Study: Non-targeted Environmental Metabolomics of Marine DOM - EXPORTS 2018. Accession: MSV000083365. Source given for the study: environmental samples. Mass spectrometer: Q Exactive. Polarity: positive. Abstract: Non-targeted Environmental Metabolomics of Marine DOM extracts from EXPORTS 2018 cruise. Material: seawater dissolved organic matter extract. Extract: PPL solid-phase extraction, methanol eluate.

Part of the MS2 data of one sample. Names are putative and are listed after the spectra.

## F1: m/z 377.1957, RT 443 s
pic 93.0699 / 10 = C7H9+; pic 97.0648 / 9 = C6H9O+; pic 107.0855 / 11 = C8H11+; pic 109.0650 / 12 = C7H9O+; pic 119.0857 / 11 = C9H11+; pic 123.0804 / 10; pic 133.1011 / 9 = C10H13+; pic 145.1014 / 10 = C11H13+; pic 157.1015 / 10 = C12H13+; pic 159.0803 / 9 = C11H11O+; pic 159.1174 / 11 = C12H15+; pic 161.0965 / 10 = C11H13O+; pic 171.1172 / 11 = C13H15+; pic 173.0964 / 11 = C12H13O+; pic 183.1169 / 10 = C14H15+; pic 185.0964 / 10 = C13H13O+; pic 199.1117 / 10 = C14H15O+; pic 257.1538 / 10 = C17H21O2+; pic 295.1693 / 10 = C20H23O2+ (CH6O4 lost); pic 299.1641 / 11 = C19H23O3+ (C2H6O3 lost); pic 313.1798 / 18 = C20H25O3+ (CH2O2 + H2O lost); pic 317.1752 / 11 = C19H25O4+ (C2H4O2 lost); pic 331.1535 / 15 = C19H23O5+ (C2H6O lost); pic 331.1910 / 13 = C20H27O4+ (CH2O2 lost); pic 341.1754 / 16 = C21H25O4+ (2 H2O lost); pic 359.1476 / 19; pic 359.1862 / 27 = C21H27O5+ (H2O lost); pic 377.1949 / 100 = C21H29O6+ precursor
## F2: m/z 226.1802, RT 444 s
pic 79.0545 / 5 = C6H7+; pic 81.0701 / 24 = C6H9+; pic 83.0857 / 20 = C6H11+; pic 93.0700 / 10 = C7H9+; pic 95.0856 / 19 = C7H11+; pic 97.0649 / 6 = C6H9O+; pic 97.1012 / 14 = C7H13+; pic 100.0758 / 4 = C5H10NO+; pic 107.0856 / 17 = C8H11+; pic 109.1012 / 5 = C8H13+; pic 110.0968 / 4 = C7H12N+; pic 111.0805 / 7 = C7H11O+; pic 114.0915 / 5 = C6H12NO+; pic 121.1013 / 15; pic 123.1170 / 3 = C9H15+; pic 124.1122 / 7 = C8H14N+; pic 125.0961 / 3 = C8H13O+; pic 131.0858 / 4 = C10H11+ (C3H13NO2 lost); pic 135.1170 / 4 = C10H15+ (C3H9NO2 lost); pic 138.1277 / 5 = C9H16N+ (C4H8O2 lost); pic 163.1483 / 34 = C12H19+ (CH5NO2 lost); pic 173.1327 / 8 = C13H17+ (2 H2O + NH3 lost); pic 180.1748 / 74 = C12H22N+ (CH2O2 lost); pic 181.1588 / 11 = C12H21O+ (CH3NO lost); pic 190.1591 / 4 = C13H20N+ (2 H2O lost); pic 198.1853 / 9; pic 208.1696 / 9 = C13H22NO+ (H2O lost); pic 226.1804 / 100 = C13H24NO2+ precursor
## F3: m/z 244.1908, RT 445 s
pic 79.0544 / 1; pic 81.0701 / 8 = C6H9+; pic 83.0857 / 7 = C6H11+; pic 93.0700 / 3; pic 95.0856 / 7 = C7H11+; pic 97.0648 / 2; pic 97.1012 / 5 = C7H13+; pic 107.0856 / 6 = C8H11+; pic 109.1013 / 2; pic 111.0805 / 2; pic 114.0915 / 2; pic 121.1012 / 5; pic 123.1169 / 1; pic 124.1122 / 3; pic 125.0962 / 2; pic 131.0857 / 2; pic 135.1168 / 2; pic 138.1277 / 2; pic 163.1482 / 14 = C12H19+ (CH7NO3 lost); pic 173.1326 / 5 = C13H17+ (H9NO3 lost); pic 180.1748 / 29 = C12H22N+ (CH2O2 + H2O lost); pic 181.1587 / 6 = C12H21O+ (CH5NO2 lost); pic 190.1589 / 2; pic 198.1852 / 5 = C12H24NO+ (CH2O2 lost); pic 208.1696 / 6 = C13H22NO+ (2 H2O lost); pic 209.1542 / 1; pic 226.1804 / 100 = C13H24NO2+ (H2O lost); pic 227.1642 / 2
## F4: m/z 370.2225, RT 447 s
pic 95.0493 / 7 = C6H7O+; pic 107.0858 / 5 = C8H11+; pic 109.0649 / 5 = C7H9O+; pic 112.1121 / 4; pic 129.1386 / 4; pic 133.1010 / 4; pic 149.0961 / 8 = C10H13O+; pic 159.1168 / 4; pic 163.1118 / 5 = C11H15O+; pic 187.1110 / 6 = C13H15O+; pic 205.1228 / 10 = C13H17O2+; pic 215.1060 / 5; pic 233.1176 / 11; pic 251.1279 / 9 = C14H19O4+; pic 261.1477 / 4; pic 261.1851 / 4; pic 271.1692 / 6 = C18H23O2+ (CH9NO4 lost); pic 289.1430 / 5 = C17H21O4+ (C2H11NO2 lost); pic 289.1797 / 10 = C18H25O3+ (CH7NO3 lost); pic 296.3313 / 9; pic 307.1538 / 7 = C17H23O5+ (C2H9NO lost); pic 307.1902 / 6 = C18H27O4+ (CH5NO2 lost); pic 317.1749 / 11 = C19H25O4+ (2 H2O + NH3 lost); pic 329.1729 / 5; pic 335.1488 / 11; pic 335.1852 / 100 = C19H27O5+ (H2O + NH3 lost); pic 353.1589 / 12; pic 353.1966 / 13 = C19H29O6+ (NH3 lost)
## F5: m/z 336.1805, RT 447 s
pic 93.0700 / 21 = C7H9+; pic 95.0856 / 18 = C7H11+; pic 97.0648 / 20 = C6H9O+; pic 99.0440 / 8 = C5H7O2+; pic 101.0598 / 14 = C5H9O2+; pic 107.0856 / 33 = C8H11+; pic 109.0648 / 9 = C7H9O+; pic 109.1013 / 19 = C8H13+; pic 111.0441 / 13 = C6H7O2+; pic 113.0601 / 8 = C6H9O2+; pic 115.0754 / 10 = C6H11O2+; pic 121.0648 / 100 = C8H9O+; pic 123.0805 / 90; pic 135.0805 / 21 = C9H11O+; pic 149.0598 / 25 = C9H9O2+; pic 153.0916 / 10 = C9H13O2+; pic 166.0863 / 78 = C9H12NO2+; pic 171.1169 / 7 = C13H15+; pic 184.0964 / 8 = C9H14NO3+; pic 255.1381 / 14 = C17H19O2+ (CH7NO3 lost); pic 273.1485 / 19 = C17H21O3+ (CH5NO2 lost); pic 283.1328 / 9 = C18H19O3+ (2 H2O + NH3 lost); pic 301.1434 / 33 = C18H21O4+ (H2O + NH3 lost); pic 301.1795 / 14; pic 318.1770 / 10; pic 319.1539 / 35 = C18H23O5+ (NH3 lost); pic 319.1899 / 14; pic 336.1847 / 24 = C18H26NO5+ precursor
## F6: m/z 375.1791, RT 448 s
pic 81.0702 / 4 = C6H9+; pic 93.0701 / 4 = C7H9+; pic 95.0492 / 4 = C6H7O+; pic 95.0856 / 4 = C7H11+; pic 97.0646 / 5 = C6H9O+; pic 107.0856 / 4 = C8H11+; pic 109.0650 / 5 = C7H9O+; pic 119.0857 / 4 = C9H11+; pic 123.0804 / 4; pic 143.0857 / 3 = C11H11+; pic 157.1012 / 4 = C12H13+; pic 161.0959 / 4 = C11H13O+; pic 183.1170 / 4 = C14H15+; pic 187.1119 / 4 = C13H15O+; pic 255.1378 / 4 = C17H19O2+; pic 269.1537 / 5 = C18H21O2+; pic 283.1691 / 5 = C19H23O2+ (C2H4O4 lost); pic 297.1487 / 4 = C19H21O3+ (C2H6O3 lost); pic 311.1646 / 7 = C20H23O3+ (CH2O2 + H2O lost); pic 313.1778 / 4; pic 315.1590 / 5 = C19H23O4+ (C2H4O2 lost); pic 329.1752 / 6 = C20H25O4+ (CH2O2 lost); pic 339.1585 / 4 = C21H23O4+ (2 H2O lost); pic 339.1960 / 4; pic 343.1540 / 5 = C20H23O5+ (CH4O lost); pic 357.1690 / 12 = C21H25O5+ (H2O lost); pic 357.2068 / 7; pic 375.1783 / 100 = C21H27O6+ precursor
## F7: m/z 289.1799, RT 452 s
pic 83.0493 / 8 = C5H7O+; pic 93.0698 / 3; pic 95.0857 / 3; pic 105.0699 / 2; pic 107.0856 / 3; pic 109.0648 / 4; pic 111.0805 / 2; pic 119.0856 / 3; pic 121.1012 / 5; pic 135.0804 / 18 = C9H11O+; pic 149.0962 / 100 = C10H13O+; pic 171.1167 / 3; pic 173.0961 / 4 = C12H13O+; pic 177.0910 / 8 = C11H13O2+; pic 183.1172 / 3; pic 185.1324 / 3; pic 187.1122 / 3; pic 189.0907 / 3; pic 189.1278 / 3; pic 201.1270 / 3; pic 213.1274 / 5 = C15H17O+ (C3H8O2 lost); pic 229.1589 / 4; pic 231.1381 / 4; pic 243.1379 / 4 = C16H19O2+ (C2H6O lost); pic 243.1752 / 3; pic 271.1335 / 3; pic 271.1696 / 9 = C18H23O2+ (H2O lost); pic 289.1801 / 19 = C18H25O3+ precursor
## F8: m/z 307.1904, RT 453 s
pic 83.0493 / 13 = C5H7O+; pic 107.0854 / 16 = C8H11+; pic 109.0649 / 15 = C7H9O+; pic 109.1012 / 22 = C8H13+; pic 111.0804 / 25 = C7H11O+; pic 121.1011 / 14; pic 123.0805 / 14; pic 123.1168 / 26 = C9H15+; pic 135.0803 / 17 = C9H11O+; pic 145.1012 / 16 = C11H13+; pic 149.0962 / 100 = C10H13O+; pic 151.0756 / 12 = C9H11O2+; pic 151.1118 / 71 = C10H15O+; pic 159.1169 / 16 = C12H15+; pic 171.1171 / 16 = C13H15+; pic 173.0962 / 12 = C12H13O+; pic 173.1326 / 13 = C13H17+; pic 177.0912 / 18 = C11H13O2+; pic 185.1328 / 12 = C14H17+; pic 207.1379 / 14 = C13H19O2+; pic 243.1381 / 13 = C16H19O2+ (C2H8O2 lost); pic 243.1747 / 12 = C17H23O+ (CH2O2 + H2O lost); pic 247.1329 / 14 = C15H19O3+ (C3H8O lost); pic 261.1488 / 15 = C16H21O3+ (C2H6O lost); pic 271.1692 / 25 = C18H23O2+ (2 H2O lost); pic 289.1433 / 20; pic 289.1795 / 51 = C18H25O3+ (H2O lost); pic 307.1899 / 66 = C18H27O4+ precursor
## F9: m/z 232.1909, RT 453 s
pic 79.0544 / 11 = C6H7+; pic 81.0701 / 49 = C6H9+; pic 83.0493 / 7 = C5H7O+; pic 83.0857 / 100 = C6H11+; pic 85.0649 / 7 = C5H9O+; pic 86.0601 / 27 = C4H8NO+; pic 86.0965 / 7 = C5H12N+; pic 93.0699 / 37 = C7H9+; pic 95.0856 / 49 = C7H11+; pic 97.0649 / 40 = C6H9O+; pic 97.1011 / 21 = C7H13+; pic 100.0757 / 32 = C5H10NO+; pic 107.0857 / 32 = C8H11+; pic 109.1012 / 28 = C8H13+; pic 111.0804 / 29 = C7H11O+; pic 114.0914 / 26 = C6H12NO+; pic 121.1012 / 17; pic 123.1168 / 7 = C9H15+; pic 125.0963 / 12 = C8H13O+; pic 125.1328 / 5 = C9H17+; pic 128.1070 / 21 = C7H14NO+; pic 137.0965 / 5 = C9H13O+ (C3H13NO2 lost); pic 142.1226 / 12 = C8H16NO+ (C4H10O2 lost); pic 142.1590 / 8 = C9H20N+ (C3H6O3 lost); pic 149.1326 / 28 = C11H17+ (CH9NO3 lost); pic 161.1327 / 6 = C12H17+ (H9NO3 lost); pic 167.1431 / 6 = C11H19O+ (CH7NO2 lost); pic 185.1770 / 5
## F10: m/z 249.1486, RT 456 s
pic 83.0493 / 16 = C5H7O+; pic 93.0700 / 15 = C7H9+; pic 107.0856 / 15 = C8H11+; pic 109.0649 / 18 = C7H9O+; pic 109.1012 / 35 = C8H13+; pic 111.0441 / 14 = C6H7O2+; pic 119.0856 / 56 = C9H11+; pic 121.1013 / 17; pic 133.1011 / 17 = C10H13+; pic 145.1014 / 13 = C11H13+; pic 147.0805 / 29 = C10H11O+; pic 147.1167 / 14 = C11H15+; pic 157.1014 / 16 = C12H13+ (C3H8O3 lost); pic 161.0963 / 21 = C11H13O+ (C4H8O2 lost); pic 161.1326 / 26 = C12H17+ (C3H4O3 lost); pic 165.0548 / 20 = C9H9O3+ (C6H12 lost); pic 165.0911 / 31 = C10H13O2+ (C5H8O lost); pic 175.0756 / 26 = C11H11O2+ (C4H10O lost); pic 175.1116 / 21 = C12H15O+ (C3H6O2 lost); pic 185.1326 / 17 = C14H17+ (CH2O2 + H2O lost); pic 189.1274 / 29 = C13H17O+ (C2H4O2 lost); pic 203.1067 / 48 = C13H15O2+ (C2H6O lost); pic 203.1431 / 59 = C14H19O+ (CH2O2 lost); pic 207.1379 / 20 = C13H19O2+ (C2H2O lost); pic 221.1172 / 20 = C13H17O3+ (C2H4 lost); pic 231.1018 / 43; pic 231.1378 / 36 = C15H19O2+ (H2O lost); pic 249.1486 / 100 = C15H21O3+ precursor
## F11: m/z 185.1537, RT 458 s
pic 79.0545 / 9 = C6H7+; pic 81.0701 / 33 = C6H9+; pic 83.0857 / 16 = C6H11+; pic 84.9599 / 46; pic 85.0650 / 27 = C5H9O+; pic 93.0700 / 38 = C7H9+ (C4H12O2 lost); pic 95.0857 / 14 = C7H11+ (C4H10O2 lost); pic 97.0651 / 7 = C6H9O+ (C5H12O lost); pic 97.1012 / 8 = C7H13+ (C4H8O2 lost); pic 99.0804 / 6 = C6H11O+ (C5H10O lost); pic 102.9702 / 8; pic 107.0856 / 40 = C8H11+ (C3H10O2 lost); pic 109.0650 / 5; pic 109.1013 / 100 = C8H13+ (C3H8O2 lost); pic 111.0804 / 9 = C7H11O+ (C4H10O lost); pic 120.9807 / 5; pic 121.1014 / 29; pic 123.1169 / 36 = C9H15+ (C2H6O2 lost); pic 125.0962 / 9 = C8H13O+ (C3H8O lost); pic 139.1117 / 5 = C9H15O+ (C2H6O lost); pic 143.9967 / 10; pic 149.0963 / 5; pic 149.1327 / 50 = C11H17+ (2 H2O lost); pic 153.0913 / 5; pic 162.0073 / 14; pic 167.1065 / 4; pic 167.1428 / 10 = C11H19O+ (H2O lost); pic 185.1537 / 69 = C11H21O2+ precursor
## F12: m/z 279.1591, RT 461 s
pic 95.0857 / 16 = C7H11+; pic 107.0854 / 19 = C8H11+; pic 119.0856 / 18 = C9H11+; pic 121.1011 / 14; pic 123.0807 / 13; pic 123.1163 / 13 = C9H15+; pic 133.1011 / 15 = C10H13+; pic 145.1013 / 18 = C11H13+; pic 159.0805 / 14 = C11H11O+; pic 159.1174 / 17 = C12H15+; pic 161.0961 / 12 = C11H13O+; pic 173.0960 / 13 = C12H13O+; pic 173.1321 / 19 = C13H17+; pic 175.1121 / 13 = C12H15O+; pic 177.0906 / 15 = C11H13O2+; pic 187.1115 / 13 = C13H15O+ (C3H8O3 lost); pic 187.1476 / 13 = C14H19+ (C2H4O4 lost); pic 191.1059 / 13 = C12H15O2+ (C4H8O2 lost); pic 201.1277 / 15 = C14H17O+ (C2H6O3 lost); pic 205.0853 / 12 = C12H13O3+ (C4H10O lost); pic 215.1430 / 17 = C15H19O+ (CH2O2 + H2O lost); pic 219.1376 / 25 = C14H19O2+ (C2H4O2 lost); pic 221.1163 / 12; pic 233.1167 / 14 = C14H17O3+ (C2H6O lost); pic 233.1537 / 30 = C15H21O2+ (CH2O2 lost); pic 243.1380 / 15 = C16H19O2+ (2 H2O lost); pic 261.1485 / 55 = C16H21O3+ (H2O lost); pic 279.1577 / 100 = C16H23O4+ precursor
## F13: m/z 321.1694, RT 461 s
pic 95.0855 / 9 = C7H11+; pic 107.0857 / 9 = C8H11+; pic 109.0650 / 8 = C7H9O+; pic 119.0855 / 9 = C9H11+; pic 121.1011 / 7; pic 123.0808 / 7; pic 135.0805 / 7 = C9H11O+; pic 145.1011 / 8 = C11H13+; pic 157.1015 / 8 = C12H13+; pic 159.1172 / 9 = C12H15+; pic 161.0960 / 8 = C11H13O+; pic 171.1173 / 7 = C13H15+; pic 173.0958 / 7 = C12H13O+; pic 173.1330 / 8 = C13H17+; pic 175.1119 / 7 = C12H15O+; pic 177.0912 / 7 = C11H13O2+; pic 187.1488 / 7 = C14H19+; pic 201.1273 / 7 = C14H17O+; pic 211.1487 / 7 = C16H19+; pic 215.1431 / 10 = C15H19O+; pic 243.1378 / 14 = C16H19O2+ (C2H6O3 lost); pic 257.1532 / 17 = C17H21O2+ (CH2O2 + H2O lost); pic 261.1486 / 15 = C16H21O3+ (C2H4O2 lost); pic 275.1642 / 16 = C17H23O3+ (CH2O2 lost); pic 285.1486 / 12 = C18H21O3+ (2 H2O lost); pic 303.1589 / 27 = C18H23O4+ (H2O lost); pic 303.1947 / 9; pic 321.1681 / 100 = C18H25O5+ precursor
## F14: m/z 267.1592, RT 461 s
pic 81.0701 / 13 = C6H9+; pic 93.0700 / 19 = C7H9+; pic 95.0856 / 19 = C7H11+; pic 97.0649 / 28 = C6H9O+; pic 107.0857 / 20 = C8H11+; pic 109.0648 / 18 = C7H9O+; pic 111.0804 / 16 = C7H11O+; pic 119.0856 / 19 = C9H11+; pic 121.1012 / 20; pic 123.0805 / 31; pic 133.1012 / 21 = C10H13+; pic 137.0963 / 15 = C9H13O+; pic 147.1168 / 16 = C11H15+; pic 151.0756 / 13 = C9H11O2+; pic 151.1116 / 16 = C10H15O+; pic 161.0962 / 16 = C11H13O+; pic 161.1323 / 17 = C12H17+; pic 175.1119 / 21 = C12H15O+ (C3H8O3 lost); pic 189.1275 / 30 = C13H17O+ (C2H6O3 lost); pic 193.1222 / 25 = C12H17O2+ (C3H6O2 lost); pic 203.1434 / 18 = C14H19O+ (CH2O2 + H2O lost); pic 207.1381 / 72 = C13H19O2+ (C2H4O2 lost); pic 217.1227 / 35 = C14H17O2+ (CH6O2 lost); pic 221.1532 / 24 = C14H21O2+ (CH2O2 lost); pic 231.1384 / 19 = C15H19O2+ (2 H2O lost); pic 235.1329 / 70 = C14H19O3+ (CH4O lost); pic 249.1484 / 33 = C15H21O3+ (H2O lost); pic 267.1589 / 100 = C15H23O4+ precursor
## F15: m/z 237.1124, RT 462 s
pic 91.0543 / 8 = C7H7+; pic 105.0699 / 6 = C8H9+; pic 107.0856 / 5 = C8H11+; pic 117.0698 / 6 = C9H9+; pic 119.0856 / 7 = C9H11+; pic 121.0647 / 5 = C8H9O+; pic 123.0804 / 4; pic 125.0598 / 13 = C7H9O2+; pic 131.0856 / 38 = C10H11+; pic 133.1011 / 9 = C10H13+; pic 135.0804 / 13 = C9H11O+; pic 145.0648 / 9 = C10H9O+ (C3H8O3 lost); pic 149.0962 / 24 = C10H13O+ (C3H4O3 lost); pic 159.0806 / 73 = C11H11O+ (C2H6O3 lost); pic 159.1164 / 4 = C12H15+ (CH2O4 lost); pic 161.0961 / 7 = C11H13O+ (C2H4O3 lost); pic 163.0755 / 12 = C10H11O2+ (C3H6O2 lost); pic 163.1118 / 6 = C11H15O+ (C2H2O3 lost); pic 177.0911 / 78 = C11H13O2+ (C2H4O2 lost); pic 177.1250 / 4; pic 179.1066 / 4 = C11H15O2+ (C2H2O2 lost); pic 187.0754 / 71 = C12H11O2+ (CH6O2 lost); pic 191.1067 / 12 = C12H15O2+ (CH2O2 lost); pic 191.1429 / 6; pic 205.0860 / 44 = C12H13O3+ (CH4O lost); pic 219.1019 / 9 = C13H15O3+ (H2O lost); pic 219.1376 / 9; pic 237.1121 / 100 = C13H17O4+ precursor
## F16: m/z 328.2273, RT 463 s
pic 95.0492 / 28 = C6H7O+; pic 95.0855 / 6 = C7H11+; pic 109.0648 / 5 = C7H9O+; pic 110.0601 / 12 = C6H8NO+; pic 119.0858 / 6 = C9H11+; pic 121.1015 / 7; pic 123.0805 / 6; pic 133.1010 / 5 = C10H13+; pic 135.0801 / 8 = C9H11O+; pic 145.1015 / 6 = C11H13+; pic 155.1068 / 6 = C9H15O2+; pic 163.1116 / 5 = C11H15O+; pic 180.1384 / 20 = C11H18NO+; pic 203.1429 / 5 = C14H19O+; pic 220.1699 / 14 = C14H22NO+; pic 233.1162 / 7; pic 246.1848 / 5 = C16H24NO+ (C5H6O lost); pic 247.1686 / 5 = C16H23O2+ (C5H7N lost); pic 265.1430 / 5; pic 275.1633 / 8; pic 279.1230 / 5; pic 287.1253 / 5; pic 293.1383 / 6; pic 293.1740 / 10; pic 310.2147 / 8; pic 311.1483 / 9; pic 311.1846 / 5; pic 328.2268 / 100 = C21H30NO2+ precursor
## F17: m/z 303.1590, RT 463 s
pic 81.0700 / 7 = C6H9+; pic 93.0700 / 6 = C7H9+; pic 97.0649 / 6 = C6H9O+; pic 105.0698 / 6 = C8H9+; pic 109.0647 / 7 = C7H9O+; pic 119.0856 / 8 = C9H11+; pic 121.1011 / 8; pic 123.0804 / 6; pic 131.0854 / 6 = C10H11+; pic 133.1012 / 6 = C10H13+; pic 147.0802 / 7 = C10H11O+; pic 147.1169 / 6 = C11H15+; pic 157.1011 / 9 = C12H13+; pic 159.1172 / 6 = C12H15+; pic 171.1169 / 7 = C13H15+; pic 173.0964 / 7 = C12H13O+; pic 187.1123 / 7 = C13H15O+; pic 197.1326 / 9 = C15H17+; pic 199.1114 / 6 = C14H15O+; pic 201.1273 / 6 = C14H17O+; pic 215.1432 / 8 = C15H19O+ (C3H4O3 lost); pic 239.1442 / 9 = C17H19O+ (CH2O2 + H2O lost); pic 243.1378 / 14 = C16H19O2+ (C2H4O2 lost); pic 257.1533 / 17 = C17H21O2+ (CH2O2 lost); pic 267.1375 / 6 = C18H19O2+ (2 H2O lost); pic 285.1485 / 22 = C18H21O3+ (H2O lost); pic 285.1849 / 12; pic 303.1577 / 100 = C18H23O4+ precursor
## F18: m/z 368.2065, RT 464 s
pic 81.0702 / 14 = C6H9+; pic 97.0649 / 14 = C6H9O+; pic 107.0854 / 17 = C8H11+; pic 109.0652 / 17 = C7H9O+; pic 109.1014 / 16 = C8H13+; pic 121.1013 / 15; pic 155.1069 / 22 = C9H15O2+; pic 173.1324 / 16 = C13H17+; pic 179.1062 / 15 = C11H15O2+; pic 183.1381 / 41 = C11H19O2+; pic 245.1542 / 17 = C16H21O2+; pic 255.1378 / 15 = C17H19O2+; pic 259.1328 / 13 = C16H19O3+; pic 259.1701 / 23 = C17H23O2+; pic 269.1535 / 20 = C18H21O2+ (CH9NO4 lost); pic 273.1487 / 22 = C17H21O3+ (C2H9NO3 lost); pic 287.1641 / 52 = C18H23O3+ (CH7NO3 lost); pic 291.1582 / 15; pic 305.1744 / 59 = C18H25O4+ (CH5NO2 lost); pic 315.1591 / 34 = C19H23O4+ (2 H2O + NH3 lost); pic 315.1952 / 15; pic 319.1539 / 24 = C18H23O5+ (CH7NO lost); pic 327.1567 / 31; pic 333.1334 / 14; pic 333.1697 / 100 = C19H25O5+ (H2O + NH3 lost); pic 333.2065 / 25; pic 351.1432 / 18; pic 351.1802 / 78 = C19H27O6+ (NH3 lost)
## F19: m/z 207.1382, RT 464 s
pic 83.0493 / 11 = C5H7O+; pic 91.0541 / 9 = C7H7+; pic 93.0702 / 15 = C7H9+; pic 95.0493 / 9 = C6H7O+; pic 95.0856 / 13 = C7H11+; pic 105.0700 / 24 = C8H9+; pic 107.0857 / 32 = C8H11+; pic 109.0649 / 12 = C7H9O+ (C6H10O lost); pic 119.0856 / 35 = C9H11+ (C4H8O2 lost); pic 121.1011 / 16; pic 123.0803 / 15; pic 131.0856 / 8 = C10H11+ (C3H8O2 lost); pic 133.1012 / 21 = C10H13+ (C3H6O2 lost); pic 137.0962 / 26 = C9H13O+ (C4H6O lost); pic 145.1009 / 11 = C11H13+ (C2H6O2 lost); pic 147.0806 / 20 = C10H11O+ (C3H8O lost); pic 147.1169 / 45 = C11H15+ (C2H4O2 lost); pic 149.0964 / 28 = C10H13O+ (C3H6O lost); pic 151.0757 / 14 = C9H11O2+ (C4H8 lost); pic 161.0961 / 19 = C11H13O+ (C2H6O lost); pic 161.1327 / 44 = C12H17+ (CH2O2 lost); pic 165.0912 / 9 = C10H13O2+ (C3H6 lost); pic 165.1274 / 29 = C11H17O+ (C2H2O lost); pic 171.1173 / 11 = C13H15+ (2 H2O lost); pic 179.1432 / 8 = C12H19O+ (CO lost); pic 189.0910 / 27; pic 189.1274 / 44 = C13H17O+ (H2O lost); pic 207.1379 / 100 = C13H19O2+ precursor
## F20: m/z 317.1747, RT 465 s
pic 97.0650 / 14 = C6H9O+; pic 105.0699 / 9 = C8H9+; pic 109.0648 / 8 = C7H9O+; pic 119.0856 / 10 = C9H11+; pic 123.0805 / 9; pic 131.0856 / 11 = C10H11+; pic 141.0545 / 18 = C7H9O3+; pic 151.1119 / 19 = C10H15O+; pic 155.0856 / 11 = C12H11+; pic 157.1013 / 17 = C12H13+; pic 171.1169 / 9 = C13H15+; pic 183.1172 / 9 = C14H15+; pic 187.0609 / 11; pic 197.1326 / 20 = C15H17+; pic 211.1482 / 9 = C16H19+; pic 215.1434 / 19 = C15H19O+; pic 219.1014 / 19 = C13H15O3+ (C6H10O lost); pic 239.1448 / 14; pic 243.1190 / 13; pic 253.1602 / 8; pic 257.1579 / 11; pic 267.1386 / 13 = C18H19O2+ (CH6O2 lost); pic 271.1700 / 14 = C18H23O2+ (CH2O2 lost); pic 285.1505 / 14; pic 299.1278 / 9; pic 299.1641 / 27 = C19H23O3+ (H2O lost); pic 299.2007 / 15; pic 317.1740 / 100 = C19H25O4+ precursor
## F21: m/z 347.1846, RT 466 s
pic 95.0493 / 5 = C6H7O+; pic 107.0856 / 8 = C8H11+; pic 109.0648 / 5 = C7H9O+; pic 119.0854 / 6 = C9H11+; pic 123.0806 / 6; pic 133.1011 / 5 = C10H13+; pic 135.0807 / 5 = C9H11O+; pic 145.1010 / 5 = C11H13+; pic 157.1015 / 5 = C12H13+; pic 159.1175 / 5 = C12H15+; pic 165.0909 / 5 = C10H13O2+; pic 171.1169 / 5 = C13H15+; pic 183.1165 / 5 = C14H15+; pic 223.1496 / 5; pic 227.1071 / 5 = C15H15O2+; pic 227.1435 / 6 = C16H19O+; pic 241.1589 / 6 = C17H21O+; pic 255.1395 / 5; pic 255.1734 / 5; pic 269.1531 / 7 = C18H21O2+ (C2H6O3 lost); pic 283.1693 / 13 = C19H23O2+ (CH2O2 + H2O lost); pic 287.1642 / 5 = C18H23O3+ (C2H4O2 lost); pic 301.1436 / 5 = C18H21O4+ (C2H6O lost); pic 301.1801 / 11 = C19H25O3+ (CH2O2 lost); pic 311.1644 / 9 = C20H23O3+ (2 H2O lost); pic 329.1381 / 6; pic 329.1749 / 24 = C20H25O4+ (H2O lost); pic 347.1838 / 100 = C20H27O5+ precursor
## F22: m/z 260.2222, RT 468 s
pic 81.0701 / 2; pic 85.1014 / 1; pic 88.0758 / 100 = C4H10NO+; pic 95.0855 / 4; pic 97.0649 / 1; pic 106.0863 / 19 = C4H12NO2+; pic 109.0650 / 1; pic 109.1011 / 1; pic 113.0597 / 1; pic 123.0804 / 1; pic 137.0959 / 1; pic 161.1326 / 2; pic 179.1061 / 1; pic 179.1435 / 2; pic 183.1018 / 1; pic 199.1693 / 67 = C12H23O2+ (C2H7NO lost); pic 243.1594 / 7; pic 260.2217 / 35 = C14H30NO3+ precursor

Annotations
F1 (377.1957): Likely formula C21H28O6 ([M+H]+, ion C21H29O6+).
F2 (226.1802): Level 3: related to the [M+H-H2O]+ ion of Brassylic acid, O=C(O)CCCCCCCCCCCC(=O)O, with +HN -O (-0.9840 Da). Ion formula C13H24NO2+. Suggests O replaced by NH (such as acid to amide). The scaffold is a hypothesis. Co-elutes with F3, which gives this ion as a fragment: possibly formed in the source.
F3 (244.1908): Likely formula C13H25NO3 ([M+H]+, ion C13H26NO3+). Likely class: Fatty Acyls.
Candidates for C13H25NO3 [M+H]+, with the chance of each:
13-amino-13-oxotridecanoic acid, NC(=O)CCCCCCCCCCCC(=O)O (in silico) (21%)
none of these (79%)
F4 (370.2225): Likely formula C19H28O6 ([M+NH4]+, ion C19H32NO6+).
F5 (336.1805): Composition C18H26NO5+; not identified further.
F6 (375.1791): Composition C21H27O6+; not identified further.
F7 (289.1799): Composition C18H25O3+; not identified further.
F8 (307.1904): Composition C18H27O4+; not identified further.
F9 (232.1909): Composition C12H26NO3+; not identified further.
F10 (249.1486): Likely formula C15H20O3 ([M+H]+, ion C15H21O3+).
Candidates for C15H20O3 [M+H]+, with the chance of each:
CC1=CCCC2(C)OC2CC2=C(C)C(=O)OC2C1 (4%)
Terrecyclic Acid, C=C1C(=O)CC2C3CCC(C(=O)O)C12CC3(C)C (4%)
CC1=CC(=O)OC(C2=C(C)CC(=O)CC2(C)C)C1 (4%)
CC1=CCCC(C)C(=O)CC2=C(C)C(=O)OC2C1 (3%)
none of these (85%)
F11 (185.1537): Likely formula C11H20O2 ([M+H]+, ion C11H21O2+).
F12 (279.1591): Likely formula C16H22O4 ([M+H]+, ion C16H23O4+).
F13 (321.1694): Likely formula C18H24O5 ([M+H]+, ion C18H25O5+).
F14 (267.1592): Composition C15H23O4+; not identified further.
F15 (237.1124): Composition C13H17O4+; not identified further.
F16 (328.2273): Composition C21H30NO2+; not identified further.
F17 (303.1590): Composition C18H23O4+; not identified further.
F18 (368.2065): Likely formula C19H26O6 ([M+NH4]+, ion C19H30NO6+).
F19 (207.1382): Composition C13H19O2+; not identified further. Co-elutes with F14, which gives this ion as a fragment: possibly formed in the source.
F20 (317.1747): Composition C19H25O4+; not identified further.
F21 (347.1846): Composition C20H27O5+; not identified further.
F22 (260.2222): Composition C14H30NO3+; not identified further. Likely class: Fatty Acyls.
